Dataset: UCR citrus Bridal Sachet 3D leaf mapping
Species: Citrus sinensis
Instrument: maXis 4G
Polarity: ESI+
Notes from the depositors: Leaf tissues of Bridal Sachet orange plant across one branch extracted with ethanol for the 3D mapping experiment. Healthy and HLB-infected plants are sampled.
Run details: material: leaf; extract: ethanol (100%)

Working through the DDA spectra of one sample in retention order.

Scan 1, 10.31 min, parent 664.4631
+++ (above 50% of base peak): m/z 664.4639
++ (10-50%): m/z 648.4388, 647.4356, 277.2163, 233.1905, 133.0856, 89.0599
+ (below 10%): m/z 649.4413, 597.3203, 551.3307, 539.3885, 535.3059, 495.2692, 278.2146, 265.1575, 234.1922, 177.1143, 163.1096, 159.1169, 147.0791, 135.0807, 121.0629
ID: Ion formula C34H66NO11+; adduct and structure open. Class: Benzene and substituted derivatives.
Peak assignments: 664.4639 C34H66NO11+ (precursor); 647.4356 C34H63O11+ (NH3 lost); 539.3885 C31H55O7+; 535.3059 C26H47O11+; 277.2163 C18H29O2+; 265.1575 C19H21O+; 233.1905 C16H25O+; 163.1096 C11H15O+; 159.1169 C12H15+; 147.0791 C10H11O+; 135.0807 C9H11O+; 133.0856 C6H13O3+; 121.0629 C8H9O+; 89.0599 C4H9O2+

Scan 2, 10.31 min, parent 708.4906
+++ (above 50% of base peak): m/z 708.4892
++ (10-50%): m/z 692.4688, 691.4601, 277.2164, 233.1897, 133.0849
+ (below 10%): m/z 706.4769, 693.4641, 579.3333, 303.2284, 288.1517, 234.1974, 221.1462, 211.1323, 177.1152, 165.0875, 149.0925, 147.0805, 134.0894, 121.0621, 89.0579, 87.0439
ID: Ion formula C36H70NO12+; adduct and structure open.
Peak assignments: 708.4892 C36H70NO12+ (precursor); 691.4601 C36H67O12+ (NH3 lost); 579.3333 C28H51O12+; 303.2284 C20H31O2+; 277.2164 C18H29O2+; 233.1897 C16H25O+; 211.1323 C12H19O3+; 147.0805 C10H11O+; 133.0849 C6H13O3+; 89.0579 C4H9O2+; 87.0439 C4H7O2+

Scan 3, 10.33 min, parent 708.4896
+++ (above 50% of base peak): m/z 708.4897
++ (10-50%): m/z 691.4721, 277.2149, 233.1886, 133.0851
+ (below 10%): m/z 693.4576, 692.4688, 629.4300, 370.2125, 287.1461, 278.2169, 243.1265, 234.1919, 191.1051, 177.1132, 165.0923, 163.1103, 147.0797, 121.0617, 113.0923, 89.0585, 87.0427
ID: Likely formula C36H66O12 ([M+NH4]+, ion C36H70NO12+).
Ranked candidates for C36H66O12 [M+NH4]+: Octoxynol-11, CC(C)(C)CC(C)(C)c1ccc(OCCOCCOCCOCCOCCOCCOCCOCCOCCOCCOCCO)cc1: 51%; CCCCCCCCc1ccc(OCCOCCOCCOCCOCCOCCOCCOCCOCCOCCOCCO)cc1: 11%; something else: 38%
Peak assignments: 708.4897 C36H70NO12+ (precursor); 287.1461 C14H23O6+; 277.2149 C18H29O2+; 233.1886 C16H25O+; 191.1051 C12H15O2+; 177.1132 C8H17O4+; 163.1103 C11H15O+; 147.0797 C10H11O+; 133.0851 C6H13O3+; 89.0585 C4H9O2+; 87.0427 C4H7O2+

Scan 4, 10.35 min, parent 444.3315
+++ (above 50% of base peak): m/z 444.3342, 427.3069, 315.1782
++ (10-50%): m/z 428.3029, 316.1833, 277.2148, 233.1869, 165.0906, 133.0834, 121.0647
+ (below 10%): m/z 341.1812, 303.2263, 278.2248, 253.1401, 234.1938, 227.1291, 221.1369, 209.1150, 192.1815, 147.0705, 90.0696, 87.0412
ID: Ion formula C24H46NO6+; adduct and structure open.
Peak assignments: 444.3342 C24H46NO6+ (precursor); 428.3029 C23H42NO6+ (CH4 lost); 427.3069 C24H43O6+ (NH3 lost); 315.1782 C16H27O6+; 233.1869 C16H25O+; 209.1150 C12H17O3+; 165.0906 C10H13O2+; 121.0647 C8H9O+

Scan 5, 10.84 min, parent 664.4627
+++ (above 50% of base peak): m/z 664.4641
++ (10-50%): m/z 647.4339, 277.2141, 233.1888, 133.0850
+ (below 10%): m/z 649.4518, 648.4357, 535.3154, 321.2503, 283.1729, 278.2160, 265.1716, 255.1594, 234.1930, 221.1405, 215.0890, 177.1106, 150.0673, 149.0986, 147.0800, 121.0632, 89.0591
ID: Ion formula C34H66NO11+; adduct and structure open. Class: Benzene and substituted derivatives.
Peak assignments: 664.4641 C34H66NO11+ (precursor); 648.4357 C33H62NO11+ (CH4 lost); 647.4339 C34H63O11+ (NH3 lost); 283.1729 C12H27O7+; 277.2141 C18H29O2+; 255.1594 C14H23O4+; 233.1888 C16H25O+; 215.0890 C10H15O5+; 177.1106 C8H17O4+; 147.0800 C10H11O+; 133.0850 C6H13O3+; 121.0632 C8H9O+; 89.0591 C4H9O2+

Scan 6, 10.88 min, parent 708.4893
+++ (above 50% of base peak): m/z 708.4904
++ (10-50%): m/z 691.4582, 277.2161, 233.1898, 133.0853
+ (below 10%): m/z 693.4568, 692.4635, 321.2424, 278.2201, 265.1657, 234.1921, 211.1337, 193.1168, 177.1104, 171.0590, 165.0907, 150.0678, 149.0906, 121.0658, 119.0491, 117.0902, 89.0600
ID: Likely formula C36H66O12 ([M+NH4]+, ion C36H70NO12+).
Ranked candidates for C36H66O12 [M+NH4]+: Octoxynol-11, CC(C)(C)CC(C)(C)c1ccc(OCCOCCOCCOCCOCCOCCOCCOCCOCCOCCOCCO)cc1: 51%; CCCCCCCCc1ccc(OCCOCCOCCOCCOCCOCCOCCOCCOCCOCCOCCO)cc1: 11%; something else: 38%
Peak assignments: 708.4904 C36H70NO12+ (precursor); 691.4582 C36H67O12+ (NH3 lost); 321.2424 C20H33O3+; 277.2161 C18H29O2+; 233.1898 C16H25O+; 211.1337 C12H19O3+; 177.1104 C8H17O4+; 165.0907 C10H13O2+; 133.0853 C6H13O3+; 121.0658 C8H9O+; 119.0491 C8H7O+; 117.0902 C6H13O2+; 89.0600 C4H9O2+

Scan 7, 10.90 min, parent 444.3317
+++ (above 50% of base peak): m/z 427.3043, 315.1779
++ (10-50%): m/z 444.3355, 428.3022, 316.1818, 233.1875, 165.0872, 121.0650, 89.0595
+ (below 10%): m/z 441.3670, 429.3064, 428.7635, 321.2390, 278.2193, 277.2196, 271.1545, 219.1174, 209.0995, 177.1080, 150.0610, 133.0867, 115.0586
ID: Ion formula C24H46NO6+; adduct and structure open.
Peak assignments: 444.3355 C24H46NO6+ (precursor); 428.3022 C23H42NO6+ (CH4 lost); 427.3043 C24H43O6+ (NH3 lost); 315.1779 C16H27O6+; 233.1875 C16H25O+; 209.0995 C8H17O6+; 121.0650 C8H9O+

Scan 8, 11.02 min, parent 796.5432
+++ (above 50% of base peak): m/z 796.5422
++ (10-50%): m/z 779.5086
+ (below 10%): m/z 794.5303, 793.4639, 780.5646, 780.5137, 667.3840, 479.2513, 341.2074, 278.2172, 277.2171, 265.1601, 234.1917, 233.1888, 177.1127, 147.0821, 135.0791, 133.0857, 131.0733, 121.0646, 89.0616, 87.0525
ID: Ion formula C40H78NO14+; adduct and structure open.
Peak assignments: 796.5422 C40H78NO14+ (precursor); 779.5086 C40H75O14+ (NH3 lost); 667.3840 C32H59O14+; 479.2513 C22H39O11+; 341.2074 C22H29O3+; 277.2171 C18H29O2+; 265.1601 C19H21O+; 233.1888 C16H25O+; 177.1127 C8H17O4+; 135.0791 C9H11O+; 133.0857 C6H13O3+; 121.0646 C8H9O+

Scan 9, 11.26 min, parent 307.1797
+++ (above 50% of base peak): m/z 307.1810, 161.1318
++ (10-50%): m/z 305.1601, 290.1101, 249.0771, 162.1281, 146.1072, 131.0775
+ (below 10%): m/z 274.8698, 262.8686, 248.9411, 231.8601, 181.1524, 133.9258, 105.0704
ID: Ion formula C20H23N2O+; adduct and structure open.
Peak assignments: 307.1810 C20H23N2O+ (precursor); 162.1281 C11H16N+; 161.1318 C12H17+; 105.0704 C8H9+

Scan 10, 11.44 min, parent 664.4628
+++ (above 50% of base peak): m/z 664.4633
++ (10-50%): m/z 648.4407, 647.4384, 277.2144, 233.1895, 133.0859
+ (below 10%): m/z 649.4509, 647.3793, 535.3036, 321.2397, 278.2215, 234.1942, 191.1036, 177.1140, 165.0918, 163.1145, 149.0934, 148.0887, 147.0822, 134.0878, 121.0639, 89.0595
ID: Ion formula C34H66NO11+; adduct and structure open.
Peak assignments: 664.4633 C34H66NO11+ (precursor); 647.4384 C34H63O11+ (NH3 lost); 321.2397 C20H33O3+; 277.2144 C18H29O2+; 233.1895 C16H25O+; 165.0918 C10H13O2+; 133.0859 C6H13O3+; 121.0639 C8H9O+; 89.0595 C4H9O2+

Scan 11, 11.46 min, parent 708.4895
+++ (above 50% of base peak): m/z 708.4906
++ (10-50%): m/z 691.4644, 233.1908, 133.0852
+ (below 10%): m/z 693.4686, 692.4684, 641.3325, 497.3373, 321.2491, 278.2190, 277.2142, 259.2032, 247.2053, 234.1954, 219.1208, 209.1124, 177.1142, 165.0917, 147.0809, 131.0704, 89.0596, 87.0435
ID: Ion formula C36H70NO12+; adduct and structure open.
Peak assignments: 691.4644 C36H67O12+ (NH3 lost); 277.2142 C18H29O2+; 259.2032 C18H27O+; 247.2053 C17H27O+; 233.1908 C16H25O+; 219.1208 C10H19O5+; 165.0917 C10H13O2+; 147.0809 C10H11O+; 133.0852 C6H13O3+; 131.0704 C6H11O3+; 89.0596 C4H9O2+; 87.0435 C4H7O2+

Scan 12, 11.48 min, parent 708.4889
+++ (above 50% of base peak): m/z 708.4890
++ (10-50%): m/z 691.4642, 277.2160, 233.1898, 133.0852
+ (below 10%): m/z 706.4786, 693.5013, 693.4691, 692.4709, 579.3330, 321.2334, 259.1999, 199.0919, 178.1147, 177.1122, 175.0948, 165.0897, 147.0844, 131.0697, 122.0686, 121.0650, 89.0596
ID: Likely formula C36H66O12 ([M+NH4]+, ion C36H70NO12+).
Ranked candidates for C36H66O12 [M+NH4]+: Octoxynol-11, CC(C)(C)CC(C)(C)c1ccc(OCCOCCOCCOCCOCCOCCOCCOCCOCCOCCOCCO)cc1: 51%; CCCCCCCCc1ccc(OCCOCCOCCOCCOCCOCCOCCOCCOCCOCCOCCO)cc1: 11%; something else: 38%
Peak assignments: 708.4890 C36H70NO12+ (precursor); 691.4642 C36H67O12+ (NH3 lost); 579.3330 C28H51O12+; 277.2160 C18H29O2+; 233.1898 C16H25O+; 177.1122 C8H17O4+; 175.0948 C8H15O4+; 165.0897 C10H13O2+; 133.0852 C6H13O3+; 131.0697 C6H11O3+; 121.0650 C8H9O+; 89.0596 C4H9O2+

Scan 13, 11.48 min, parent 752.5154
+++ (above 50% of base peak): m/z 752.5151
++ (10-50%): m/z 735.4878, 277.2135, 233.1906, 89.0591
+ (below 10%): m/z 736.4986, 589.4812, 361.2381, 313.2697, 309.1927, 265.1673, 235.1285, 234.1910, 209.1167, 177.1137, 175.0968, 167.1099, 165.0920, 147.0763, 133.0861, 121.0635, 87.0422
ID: Ion formula C38H74NO13+; adduct and structure open.
Peak assignments: 752.5151 C38H74NO13+ (precursor); 735.4878 C38H71O13+ (NH3 lost); 589.4812 C37H65O5+; 361.2381 C22H33O4+; 313.2697 C19H37O3+; 277.2135 C18H29O2+; 233.1906 C16H25O+; 209.1167 C12H17O3+; 175.0968 C8H15O4+; 165.0920 C10H13O2+; 133.0861 C6H13O3+; 121.0635 C8H9O+; 89.0591 C4H9O2+; 87.0422 C4H7O2+

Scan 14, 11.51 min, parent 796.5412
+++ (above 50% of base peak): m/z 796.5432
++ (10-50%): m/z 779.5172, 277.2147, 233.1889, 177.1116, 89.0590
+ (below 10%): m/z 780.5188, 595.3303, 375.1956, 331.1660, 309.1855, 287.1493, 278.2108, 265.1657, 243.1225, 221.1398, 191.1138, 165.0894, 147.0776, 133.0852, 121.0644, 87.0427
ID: Ion formula C40H78NO14+; adduct and structure open.
Peak assignments: 796.5432 C40H78NO14+ (precursor); 779.5172 C40H75O14+ (NH3 lost); 595.3303 C28H51O13+; 375.1956 C25H27O3+; 331.1660 C23H23O2+; 309.1855 C21H25O2+; 287.1493 C14H23O6+; 278.2108 C17H28NO2+; 277.2147 C18H29O2+; 243.1225 C12H19O5+; 233.1889 C16H25O+; 177.1116 C8H17O4+; 165.0894 C10H13O2+; 133.0852 C6H13O3+; 121.0644 C8H9O+; 89.0590 C4H9O2+; 87.0427 C4H7O2+

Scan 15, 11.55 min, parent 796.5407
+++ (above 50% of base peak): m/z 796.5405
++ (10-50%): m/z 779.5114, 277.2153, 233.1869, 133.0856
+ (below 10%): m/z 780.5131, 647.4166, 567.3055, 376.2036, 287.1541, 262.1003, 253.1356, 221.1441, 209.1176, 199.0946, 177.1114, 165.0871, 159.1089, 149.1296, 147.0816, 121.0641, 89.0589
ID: Ion formula C40H78NO14+; adduct and structure open.
Peak assignments: 796.5405 C40H78NO14+ (precursor); 779.5114 C40H75O14+ (NH3 lost); 647.4166 C30H63O14+; 376.2036 C28H26N+; 277.2153 C18H29O2+; 233.1869 C16H25O+; 209.1176 C12H17O3+; 199.0946 C10H15O4+; 177.1114 C8H17O4+; 133.0856 C6H13O3+; 121.0641 C8H9O+; 89.0589 C4H9O2+

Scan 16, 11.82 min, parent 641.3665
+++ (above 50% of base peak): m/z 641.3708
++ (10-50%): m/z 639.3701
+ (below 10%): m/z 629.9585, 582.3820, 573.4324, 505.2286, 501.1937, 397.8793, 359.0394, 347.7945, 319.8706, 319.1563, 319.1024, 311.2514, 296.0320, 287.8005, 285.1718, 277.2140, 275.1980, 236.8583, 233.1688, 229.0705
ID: No confident match or formula.

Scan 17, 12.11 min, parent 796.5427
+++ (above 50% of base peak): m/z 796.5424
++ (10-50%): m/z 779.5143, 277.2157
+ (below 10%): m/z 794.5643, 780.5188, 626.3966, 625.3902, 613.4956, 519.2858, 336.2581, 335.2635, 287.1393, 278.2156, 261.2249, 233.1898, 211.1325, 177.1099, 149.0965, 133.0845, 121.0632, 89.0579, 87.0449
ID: Ion formula C40H78NO14+; adduct and structure open.
Peak assignments: 796.5424 C40H78NO14+ (precursor); 779.5143 C40H75O14+ (NH3 lost); 613.4956 C36H69O7+; 287.1393 C21H19O+; 277.2157 C18H29O2+; 233.1898 C16H25O+; 211.1325 C12H19O3+; 177.1099 C8H17O4+; 149.0965 C10H13O+; 133.0845 C6H13O3+; 121.0632 C8H9O+; 89.0579 C4H9O2+; 87.0449 C4H7O2+

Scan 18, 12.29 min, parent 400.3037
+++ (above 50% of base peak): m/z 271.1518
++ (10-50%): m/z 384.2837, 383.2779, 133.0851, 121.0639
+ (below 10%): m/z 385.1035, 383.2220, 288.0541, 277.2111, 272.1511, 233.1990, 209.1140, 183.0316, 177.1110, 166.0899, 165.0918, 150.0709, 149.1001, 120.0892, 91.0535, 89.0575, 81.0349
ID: Likely formula C22H38O5 ([M+NH4]+, ion C22H42NO5+).
Ranked candidates for C22H38O5 [M+NH4]+: Triton X-45(n=4), CC(C)(C)CC(C)(C)c1ccc(OCCOCCOCCOCCO)cc1: 52%; CCCCCC(C)(C)c1ccc(OCCOCCOCCOCCO)cc1: 3%; something else: 45%
Peak assignments: 383.2779 C22H39O5+ (NH3 lost); 271.1518 C14H23O5+; 165.0918 C10H13O2+; 121.0639 C8H9O+

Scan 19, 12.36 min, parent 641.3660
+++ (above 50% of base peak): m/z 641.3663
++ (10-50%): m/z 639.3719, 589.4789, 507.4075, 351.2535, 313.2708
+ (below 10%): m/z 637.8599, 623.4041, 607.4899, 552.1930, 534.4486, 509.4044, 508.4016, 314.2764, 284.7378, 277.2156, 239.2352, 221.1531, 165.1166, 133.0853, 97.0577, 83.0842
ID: Likely formula C32H58O10 ([M+K]+, ion C32H58KO10+). Another ion of the same compound would help confirm this.
Peak assignments: 641.3663 C32H58KO10+ (precursor); 507.4075 C31H55O5+; 351.2535 C21H35O4+; 313.2708 C19H37O3+; 277.2156 C18H29O2+; 239.2352 C16H31O+; 221.1531 C14H21O2+; 133.0853 C6H13O3+; 83.0842 C6H11+

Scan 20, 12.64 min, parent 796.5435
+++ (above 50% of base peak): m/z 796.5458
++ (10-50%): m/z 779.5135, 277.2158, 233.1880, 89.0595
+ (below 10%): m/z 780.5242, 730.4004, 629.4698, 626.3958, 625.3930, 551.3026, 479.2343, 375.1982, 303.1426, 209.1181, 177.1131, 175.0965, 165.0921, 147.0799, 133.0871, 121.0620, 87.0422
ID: Ion formula C40H78NO14+; adduct and structure open.
Peak assignments: 796.5458 C40H78NO14+ (precursor); 779.5135 C40H75O14+ (NH3 lost); 629.4698 C39H65O6+; 551.3026 C26H47O12+; 375.1982 C18H31O8+; 303.1426 C14H23O7+; 277.2158 C18H29O2+; 233.1880 C16H25O+; 209.1181 C12H17O3+; 177.1131 C8H17O4+; 175.0965 C8H15O4+; 147.0799 C10H11O+; 89.0595 C4H9O2+

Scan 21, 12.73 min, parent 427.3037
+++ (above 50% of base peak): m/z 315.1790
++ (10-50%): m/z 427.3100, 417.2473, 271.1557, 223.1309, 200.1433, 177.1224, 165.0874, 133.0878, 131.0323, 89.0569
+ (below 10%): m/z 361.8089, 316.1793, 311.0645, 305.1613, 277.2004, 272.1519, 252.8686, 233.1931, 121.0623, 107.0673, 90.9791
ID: Ion formula C24H43O6+; adduct and structure open. Another ion of the same compound would help confirm this.
Peak assignments: 315.1790 C16H27O6+; 277.2004 C14H29O5+; 223.1309 C13H19O3+; 131.0323 C5H7O4+

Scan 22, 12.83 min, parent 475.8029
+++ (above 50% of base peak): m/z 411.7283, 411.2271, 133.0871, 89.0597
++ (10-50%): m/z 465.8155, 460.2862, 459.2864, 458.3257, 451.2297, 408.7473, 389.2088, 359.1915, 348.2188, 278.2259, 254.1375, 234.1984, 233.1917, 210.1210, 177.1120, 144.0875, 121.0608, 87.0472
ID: No confident match or formula.

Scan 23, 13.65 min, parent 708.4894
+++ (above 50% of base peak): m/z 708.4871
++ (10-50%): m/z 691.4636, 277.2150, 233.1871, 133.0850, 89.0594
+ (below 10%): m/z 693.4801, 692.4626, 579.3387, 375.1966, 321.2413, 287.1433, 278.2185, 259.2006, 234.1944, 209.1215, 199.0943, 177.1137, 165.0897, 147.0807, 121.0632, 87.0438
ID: Ion formula C36H70NO12+; adduct and structure open.
Peak assignments: 708.4871 C36H70NO12+ (precursor); 691.4636 C36H67O12+ (NH3 lost); 579.3387 C28H51O12+; 321.2413 C20H33O3+; 287.1433 C21H19O+; 277.2150 C18H29O2+; 233.1871 C16H25O+; 199.0943 C10H15O4+; 165.0897 C10H13O2+; 147.0807 C10H11O+; 133.0850 C6H13O3+; 121.0632 C8H9O+; 89.0594 C4H9O2+; 87.0438 C4H7O2+

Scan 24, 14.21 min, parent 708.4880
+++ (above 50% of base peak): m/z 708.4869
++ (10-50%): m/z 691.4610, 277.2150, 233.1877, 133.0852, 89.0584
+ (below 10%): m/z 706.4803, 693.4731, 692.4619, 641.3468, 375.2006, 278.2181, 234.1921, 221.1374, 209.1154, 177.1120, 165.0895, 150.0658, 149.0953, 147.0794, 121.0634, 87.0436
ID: Ion formula C36H70NO12+; adduct and structure open.
Peak assignments: 691.4610 C36H67O12+ (NH3 lost); 375.2006 C18H31O8+; 277.2150 C18H29O2+; 233.1877 C16H25O+; 221.1374 C10H21O5+; 209.1154 C12H17O3+; 177.1120 C8H17O4+; 165.0895 C10H13O2+; 149.0953 C10H13O+; 147.0794 C10H11O+; 133.0852 C6H13O3+; 121.0634 C8H9O+; 89.0584 C4H9O2+; 87.0436 C4H7O2+

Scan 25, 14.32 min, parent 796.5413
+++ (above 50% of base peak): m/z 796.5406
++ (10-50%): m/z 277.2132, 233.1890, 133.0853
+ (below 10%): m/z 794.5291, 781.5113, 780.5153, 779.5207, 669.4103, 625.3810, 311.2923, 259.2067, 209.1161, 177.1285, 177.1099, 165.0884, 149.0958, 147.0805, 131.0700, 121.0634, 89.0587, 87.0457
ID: Likely formula C40H74O14 ([M+NH4]+, ion C40H78NO14+).
Ranked candidates for C40H74O14 [M+NH4]+: Triton X-100.13, CC(C)(C)CC(C)(C)c1ccc(OCCOCCOCCOCCOCCOCCOCCOCCOCCOCCOCCOCCOCCO)cc1: 50%; CCCCCCCCc1ccc(OCCOCCOCCOCCOCCOCCOCCOCCOCCOCCOCCOCCOCCO)cc1: 11%; something else: 39%
Peak assignments: 796.5406 C40H78NO14+ (precursor); 625.3810 C30H57O13+; 311.2923 C20H39O2+; 277.2132 C18H29O2+; 259.2067 C18H27O+; 233.1890 C16H25O+; 209.1161 C12H17O3+; 177.1285 C12H17O+; 177.1099 C8H17O4+; 149.0958 C10H13O+; 147.0805 C10H11O+; 133.0853 C6H13O3+; 131.0700 C6H11O3+; 121.0634 C8H9O+; 89.0587 C4H9O2+

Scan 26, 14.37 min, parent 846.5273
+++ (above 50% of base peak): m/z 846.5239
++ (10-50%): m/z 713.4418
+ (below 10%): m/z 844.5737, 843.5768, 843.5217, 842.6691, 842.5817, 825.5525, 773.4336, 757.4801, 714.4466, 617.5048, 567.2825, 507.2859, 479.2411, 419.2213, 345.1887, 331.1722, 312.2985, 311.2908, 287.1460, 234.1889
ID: Unknown.

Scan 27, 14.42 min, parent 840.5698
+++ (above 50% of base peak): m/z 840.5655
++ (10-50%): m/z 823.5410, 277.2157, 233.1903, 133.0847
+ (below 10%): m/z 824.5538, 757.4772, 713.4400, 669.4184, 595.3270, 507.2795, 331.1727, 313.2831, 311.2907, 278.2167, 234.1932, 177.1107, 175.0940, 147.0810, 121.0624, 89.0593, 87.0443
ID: Ion formula C42H82NO15+; adduct and structure open.
Peak assignments: 840.5655 C42H82NO15+ (precursor); 823.5410 C42H79O15+ (NH3 lost); 595.3270 C28H51O13+; 507.2795 C24H43O11+; 331.1727 C16H27O7+; 311.2907 C20H39O2+; 277.2157 C18H29O2+; 233.1903 C16H25O+; 177.1107 C8H17O4+; 147.0810 C10H11O+; 133.0847 C6H13O3+; 89.0593 C4H9O2+; 87.0443 C4H7O2+
